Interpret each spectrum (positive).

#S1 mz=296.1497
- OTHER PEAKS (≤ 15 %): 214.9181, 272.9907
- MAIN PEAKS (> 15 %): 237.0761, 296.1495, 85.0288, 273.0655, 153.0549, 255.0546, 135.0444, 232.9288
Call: The ion is C15H22NO5+. (p = 0.99). CE 20.
Peak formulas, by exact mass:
- 296.1495 precursor
- 237.0761 C12H13O5+ loss of C3H9N
- 153.0549 C8H9O3+
- 135.0444 C8H7O2+
- 85.0288 C4H5O2+

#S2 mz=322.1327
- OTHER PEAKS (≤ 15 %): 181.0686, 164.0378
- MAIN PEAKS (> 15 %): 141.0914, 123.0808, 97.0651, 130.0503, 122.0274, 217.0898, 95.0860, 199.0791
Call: C13H24NO6S+; most likely C13H23NO6S as [M+H]+. No structure assigned. Likely class: Carboxylic acids and derivatives. (p = 0.95). CE 30.
Peak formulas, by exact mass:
- 217.0898 C10H17O3S+
- 199.0791 C10H15O2S+
- 181.0686 C10H13OS+
- 164.0378 C5H10NO3S+
- 141.0914 C8H13O2+
- 130.0503 C5H8NO3+
- 123.0808 C8H11O+
- 122.0274 C3H8NO2S+
- 97.0651 C6H9O+
- 95.0860 C7H11+

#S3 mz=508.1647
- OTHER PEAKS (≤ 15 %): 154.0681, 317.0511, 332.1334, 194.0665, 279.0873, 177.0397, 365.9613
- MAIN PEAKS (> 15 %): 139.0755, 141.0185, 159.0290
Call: C20H30NO14+; most likely C20H26O14 as [M+NH4]+. No structure assigned. Likely class: Organooxygen compounds. (p = 0.96). CE 20.
Peak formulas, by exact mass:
- 317.0511 C12H13O10+
- 279.0873 C14H15O6+
- 194.0665 C6H12NO6+
- 177.0397 C6H9O6+
- 159.0290 C6H7O5+
- 141.0185 C6H5O4+
- 139.0755 C8H11O2+

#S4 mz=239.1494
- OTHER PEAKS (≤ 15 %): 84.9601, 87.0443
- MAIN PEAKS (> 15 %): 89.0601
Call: C10H23O6+; most likely C10H22O6 as [M+H]+. No structure assigned. (p = 0.98). CE 40.
Ranked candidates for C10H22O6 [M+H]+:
- pentaethylene glycol, OCCOCCOCCOCCOCCO (43%)
- not listed (57%)
Peak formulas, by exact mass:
- 89.0601 C4H9O2+

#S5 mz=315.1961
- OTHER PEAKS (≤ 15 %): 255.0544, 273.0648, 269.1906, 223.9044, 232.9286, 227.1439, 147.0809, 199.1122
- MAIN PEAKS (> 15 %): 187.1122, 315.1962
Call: C20H27O3+; most likely C20H26O3 as [M+H]+. No structure assigned. Likely class: Prenol lipids. (p = 0.93). CE 30.
Ranked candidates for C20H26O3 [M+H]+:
- CC(C)c1ccc2c(c1)C(=O)CC1C(C)(C(=O)O)CCCC21C (34%)
- CC(C)c1ccc2c(c1)C(=O)CC1C(C)(OC=O)CCCC21C (4%)
- not listed (62%)
Peak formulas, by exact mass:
- 315.1962 precursor
- 269.1906 C19H25O+ loss of CH2O2
- 227.1439 C16H19O+ loss of C4H8O2
- 199.1122 C14H15O+
- 187.1122 C13H15O+
- 147.0809 C10H11O+

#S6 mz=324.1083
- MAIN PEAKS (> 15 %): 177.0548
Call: The ion is C15H18NO7+. (p = 0.99). CE 20.
Peak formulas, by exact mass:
- 177.0548 C10H9O3+

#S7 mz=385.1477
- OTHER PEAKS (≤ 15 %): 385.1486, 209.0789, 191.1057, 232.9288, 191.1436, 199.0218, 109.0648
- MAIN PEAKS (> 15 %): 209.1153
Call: C16H26NaO9+; most likely C16H26O9 as [M+Na]+. No structure assigned. (p = 0.92). CE 30.
Peak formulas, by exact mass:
- 385.1486 precursor
- 209.1153 C10H18NaO3+
- 209.0789 C9H14NaO4+
- 199.0218 C6H8NaO6+
- 191.1436 C13H19O+

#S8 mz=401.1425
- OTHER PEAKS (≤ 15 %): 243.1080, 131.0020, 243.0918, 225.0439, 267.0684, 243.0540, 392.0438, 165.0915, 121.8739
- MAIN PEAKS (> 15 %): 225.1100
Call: The ion is C16H26NaO10+. (p = 0.91). CE 40.
Peak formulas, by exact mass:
- 267.0684 C7H16NaO9+
- 243.1080 C8H19O8+
- 225.1100 C10H18NaO4+

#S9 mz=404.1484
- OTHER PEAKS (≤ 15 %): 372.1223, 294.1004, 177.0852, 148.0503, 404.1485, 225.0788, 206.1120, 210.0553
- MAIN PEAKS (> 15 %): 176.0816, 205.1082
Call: C19H23ClN5O3+; most likely C19H22ClN5O3 as [M+H]+. No structure assigned. (p = 0.96). CE 30.
Peak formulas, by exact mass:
- 404.1485 precursor
- 372.1223 C18H19ClN5O2+ loss of CH4O
- 294.1004 C14H17ClN3O2+
- 225.0788 C11H14ClN2O+
- 205.1082 C10H13N4O+
- 176.0816 C9H10N3O+
- 148.0503 C7H6N3O+

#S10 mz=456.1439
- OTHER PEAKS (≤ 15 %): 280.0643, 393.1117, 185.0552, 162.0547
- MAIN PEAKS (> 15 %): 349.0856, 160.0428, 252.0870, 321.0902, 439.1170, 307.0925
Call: The ion is C19H26N3O8S+. (p = 0.98). CE 25.
Peak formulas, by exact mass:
- 439.1170 C19H23N2O8S+ loss of NH3
- 393.1117 C18H21N2O6S+ loss of CH5NO2
- 349.0856 C16H17N2O5S+
- 321.0902 C15H17N2O4S+
- 307.0925 C14H15N2O6+
- 280.0643 C13H14NO4S+
- 252.0870 C12H14NO5+
- 185.0552 C7H9N2O4+
- 162.0547 C9H8NO2+
- 160.0428 C6H10NO2S+

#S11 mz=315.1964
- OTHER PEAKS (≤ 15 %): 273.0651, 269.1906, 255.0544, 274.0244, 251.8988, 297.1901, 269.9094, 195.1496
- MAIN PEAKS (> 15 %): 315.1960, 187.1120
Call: C20H27O3+; most likely C20H26O3 as [M+H]+. No structure assigned. Likely class: Prenol lipids. (p = 0.92). CE 20.
Ranked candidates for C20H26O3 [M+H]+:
- CC(C)c1ccc2c(c1)C(=O)CC1C(C)(C(=O)O)CCCC21C (34%)
- CC(C)c1ccc2c(c1)C(=O)CC1C(C)(OC=O)CCCC21C (4%)
- not listed (62%)
Peak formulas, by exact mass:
- 315.1960 precursor
- 269.1906 C19H25O+ loss of CH2O2
- 187.1120 C13H15O+

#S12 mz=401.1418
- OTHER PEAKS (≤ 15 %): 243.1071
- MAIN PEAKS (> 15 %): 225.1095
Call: The ion is C16H26NaO10+. (p = 0.91). CE 40.
Peak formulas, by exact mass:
- 243.1071 C8H19O8+
- 225.1095 C10H18NaO4+

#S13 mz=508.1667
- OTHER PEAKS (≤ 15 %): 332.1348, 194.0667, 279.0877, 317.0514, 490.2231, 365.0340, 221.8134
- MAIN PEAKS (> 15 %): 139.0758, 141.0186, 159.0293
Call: C20H30NO14+; most likely C20H26O14 as [M+NH4]+. No structure assigned. Likely class: Organooxygen compounds. (p = 0.97). CE 20.
Peak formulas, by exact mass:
- 332.1348 C14H22NO8+
- 317.0514 C12H13O10+
- 279.0877 C14H15O6+
- 194.0667 C6H12NO6+
- 159.0293 C6H7O5+
- 141.0186 C6H5O4+
- 139.0758 C8H11O2+

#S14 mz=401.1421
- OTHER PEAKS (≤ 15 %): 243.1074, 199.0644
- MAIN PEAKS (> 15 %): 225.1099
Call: The ion is C16H26NaO10+. (p = 0.91). CE 40.
Peak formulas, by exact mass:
- 243.1074 C8H19O8+
- 225.1099 C10H18NaO4+

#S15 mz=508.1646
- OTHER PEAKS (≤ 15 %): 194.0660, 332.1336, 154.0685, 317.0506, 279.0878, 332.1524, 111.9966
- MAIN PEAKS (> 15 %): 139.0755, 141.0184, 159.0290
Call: C20H30NO14+; most likely C20H26O14 as [M+NH4]+. No structure assigned. Likely class: Organooxygen compounds. (p = 0.97). CE 20.
Peak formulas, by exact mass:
- 332.1336 C14H22NO8+
- 317.0506 C12H13O10+
- 194.0660 C6H12NO6+
- 159.0290 C6H7O5+
- 141.0184 C6H5O4+
- 139.0755 C8H11O2+

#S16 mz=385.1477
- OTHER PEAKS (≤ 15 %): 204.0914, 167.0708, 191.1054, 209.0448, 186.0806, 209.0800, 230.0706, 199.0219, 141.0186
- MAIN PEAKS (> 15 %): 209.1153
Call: C16H26NaO9+; most likely C16H26O9 as [M+Na]+. No structure assigned. (p = 0.91). CE 40.
Peak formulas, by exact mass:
- 209.1153 C10H18NaO3+
- 209.0448 C10H9O5+
- 191.1054 C10H16NaO2+
- 167.0708 C9H11O3+

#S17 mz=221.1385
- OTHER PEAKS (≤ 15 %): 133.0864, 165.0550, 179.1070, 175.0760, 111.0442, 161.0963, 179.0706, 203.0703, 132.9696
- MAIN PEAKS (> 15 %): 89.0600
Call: C10H21O5+; most likely C10H20O5 as [M+H]+. No structure assigned. (p = 0.91). CE 25.
Ranked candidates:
- 15-Crown-5, C1COCCOCCOCCOCCO1 as [M+H]+ (50%)
- pentaethylene glycol, OCCOCCOCCOCCOCCO as [M+H-H2O]+ (14%)
- not listed (36%)
Peak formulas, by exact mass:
- 133.0864 C6H13O3+ loss of C4H8O2
- 111.0442 C6H7O2+
- 89.0600 C4H9O2+

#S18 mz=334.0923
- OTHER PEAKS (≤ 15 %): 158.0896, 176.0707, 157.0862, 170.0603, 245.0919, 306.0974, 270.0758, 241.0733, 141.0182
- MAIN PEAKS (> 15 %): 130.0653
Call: The ion is C16H16NO7+. (p = 0.99). CE 20.
Peak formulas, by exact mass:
- 306.0974 C15H16NO6+ loss of CO
- 270.0758 C15H12NO4+ loss of CH2O2 + H2O
- 176.0707 C10H10NO2+
- 170.0603 C11H8NO+
- 141.0182 C6H5O4+
- 130.0653 C9H8N+

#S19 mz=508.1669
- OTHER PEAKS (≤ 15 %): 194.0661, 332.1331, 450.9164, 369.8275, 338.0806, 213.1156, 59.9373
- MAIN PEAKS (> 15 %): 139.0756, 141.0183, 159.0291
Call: C20H30NO14+; most likely C20H26O14 as [M+NH4]+. No structure assigned. Likely class: Organooxygen compounds. (p = 0.95). CE 20.
Peak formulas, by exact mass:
- 194.0661 C6H12NO6+
- 159.0291 C6H7O5+
- 141.0183 C6H5O4+
- 139.0756 C8H11O2+

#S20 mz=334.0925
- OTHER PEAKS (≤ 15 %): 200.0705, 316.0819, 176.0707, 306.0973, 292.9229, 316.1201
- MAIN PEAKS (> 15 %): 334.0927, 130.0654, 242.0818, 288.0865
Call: The ion is C16H16NO7+. (p = 0.99). CE 10.
Peak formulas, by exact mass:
- 334.0927 precursor
- 316.0819 C16H14NO6+ loss of H2O
- 306.0973 C15H16NO6+ loss of CO
- 288.0865 C15H14NO5+ loss of CH2O2
- 242.0818 C14H12NO3+ loss of C2H4O4
- 200.0705 C12H10NO2+
- 176.0707 C10H10NO2+
- 130.0654 C9H8N+

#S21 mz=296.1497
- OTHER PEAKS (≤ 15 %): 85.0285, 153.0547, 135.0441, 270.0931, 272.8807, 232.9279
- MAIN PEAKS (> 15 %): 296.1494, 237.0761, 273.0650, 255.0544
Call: The ion is C15H22NO5+. (p = 0.99). CE 15.
Peak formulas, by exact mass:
- 296.1494 precursor
- 237.0761 C12H13O5+ loss of C3H9N
- 153.0547 C8H9O3+
- 135.0441 C8H7O2+
- 85.0285 C4H5O2+

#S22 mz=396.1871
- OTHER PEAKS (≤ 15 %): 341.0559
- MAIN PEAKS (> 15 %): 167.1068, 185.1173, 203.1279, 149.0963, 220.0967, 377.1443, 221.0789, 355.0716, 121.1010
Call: C16H30NO10+; most likely C16H26O10 as [M+NH4]+. No structure assigned. (p = 0.98). CE 20.
Peak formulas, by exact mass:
- 203.1279 C10H19O4+
- 185.1173 C10H17O3+
- 167.1068 C10H15O2+
- 149.0963 C10H13O+
- 121.1010 C9H13+

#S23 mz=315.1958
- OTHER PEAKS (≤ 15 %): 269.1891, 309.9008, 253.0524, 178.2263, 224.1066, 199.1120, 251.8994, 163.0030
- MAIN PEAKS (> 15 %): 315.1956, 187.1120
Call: C20H27O3+; most likely C20H26O3 as [M+H]+. No structure assigned. Likely class: Prenol lipids. (p = 0.90). CE 20.
Ranked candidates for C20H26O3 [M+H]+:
- CC(C)c1ccc2c(c1)C(=O)CC1C(C)(C(=O)O)CCCC21C (33%)
- CC(C)c1ccc2c(c1)C(=O)CC1C(C)(OC=O)CCCC21C (4%)
- not listed (63%)
Peak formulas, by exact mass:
- 315.1956 precursor
- 199.1120 C14H15O+
- 187.1120 C13H15O+

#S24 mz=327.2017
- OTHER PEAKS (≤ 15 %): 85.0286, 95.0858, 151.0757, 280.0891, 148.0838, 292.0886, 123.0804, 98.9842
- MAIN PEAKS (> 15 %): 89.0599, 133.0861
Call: [M+H]+ of C14H30O8: heptaethylene glycol, OCCOCCOCCOCCOCCOCCOCCO. Likely class: Organooxygen compounds. (p = 1.00). CE 30.
Ranked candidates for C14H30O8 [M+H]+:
- heptaethylene glycol, OCCOCCOCCOCCOCCOCCOCCO (100%)
- not listed (0%)
Peak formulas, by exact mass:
- 151.0757 C9H11O2+
- 133.0861 C6H13O3+
- 123.0804 C8H11O+
- 95.0858 C7H11+
- 89.0599 C4H9O2+
- 85.0286 C4H5O2+

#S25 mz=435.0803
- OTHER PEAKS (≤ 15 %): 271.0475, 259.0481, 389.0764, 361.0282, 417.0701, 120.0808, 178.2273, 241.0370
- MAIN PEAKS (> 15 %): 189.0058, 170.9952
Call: Formula C15H11FN8O7 ([M+H]+), rings plus double bonds: 14. No structure assigned. CE 30.
Peak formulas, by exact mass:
- 417.0701 C15H10FN8O6+ loss of H2O
- 389.0764 C14H10FN8O5+ loss of CH2O2
- 189.0058 C4H2FN4O4+
- 170.9952 C4FN4O3+

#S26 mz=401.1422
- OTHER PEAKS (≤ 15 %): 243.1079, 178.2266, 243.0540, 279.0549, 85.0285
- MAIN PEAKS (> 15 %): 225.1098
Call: C16H26NaO10+; most likely C16H26O10 as [M+Na]+. No structure assigned. Another ion of the same compound would help confirm this. (p = 0.92). CE 40.
Peak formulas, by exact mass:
- 243.1079 C8H19O8+
- 225.1098 C10H18NaO4+

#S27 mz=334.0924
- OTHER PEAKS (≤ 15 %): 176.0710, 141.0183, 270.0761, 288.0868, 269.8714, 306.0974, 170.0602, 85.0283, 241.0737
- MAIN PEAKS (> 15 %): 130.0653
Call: The ion is C16H16NO7+. (p = 0.99). CE 20.
Peak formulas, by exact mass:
- 306.0974 C15H16NO6+ loss of CO
- 288.0868 C15H14NO5+ loss of CH2O2
- 270.0761 C15H12NO4+ loss of CH2O2 + H2O
- 176.0710 C10H10NO2+
- 170.0602 C11H8NO+
- 141.0183 C6H5O4+
- 130.0653 C9H8N+
- 85.0283 C4H5O2+

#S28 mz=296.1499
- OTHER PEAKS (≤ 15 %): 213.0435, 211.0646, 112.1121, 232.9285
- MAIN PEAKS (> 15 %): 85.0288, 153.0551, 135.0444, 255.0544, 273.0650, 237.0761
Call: The ion is C15H22NO5+. (p = 0.99). CE 30.
Peak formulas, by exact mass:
- 237.0761 C12H13O5+ loss of C3H9N
- 153.0551 C8H9O3+
- 135.0444 C8H7O2+
- 112.1121 C7H14N+
- 85.0288 C4H5O2+

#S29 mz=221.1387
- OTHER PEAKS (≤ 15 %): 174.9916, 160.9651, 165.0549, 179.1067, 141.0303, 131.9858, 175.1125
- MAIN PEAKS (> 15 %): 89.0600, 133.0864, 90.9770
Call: C10H21O5+; most likely C10H20O5 as [M+H]+. No structure assigned. (p = 0.93). CE 20.
Ranked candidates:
- 15-Crown-5, C1COCCOCCOCCOCCO1 as [M+H]+ (50%)
- pentaethylene glycol, OCCOCCOCCOCCOCCO as [M+H-H2O]+ (14%)
- not listed (36%)
Peak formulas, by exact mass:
- 133.0864 C6H13O3+ loss of C4H8O2
- 89.0600 C4H9O2+

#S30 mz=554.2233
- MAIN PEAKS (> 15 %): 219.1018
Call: C26H36NO12+; most likely C26H32O12 as [M+NH4]+. No structure assigned. (p = 0.99). CE 20.
Peak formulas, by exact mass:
- 219.1018 C13H15O3+

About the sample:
Study organism: Homo sapiens
Dataset: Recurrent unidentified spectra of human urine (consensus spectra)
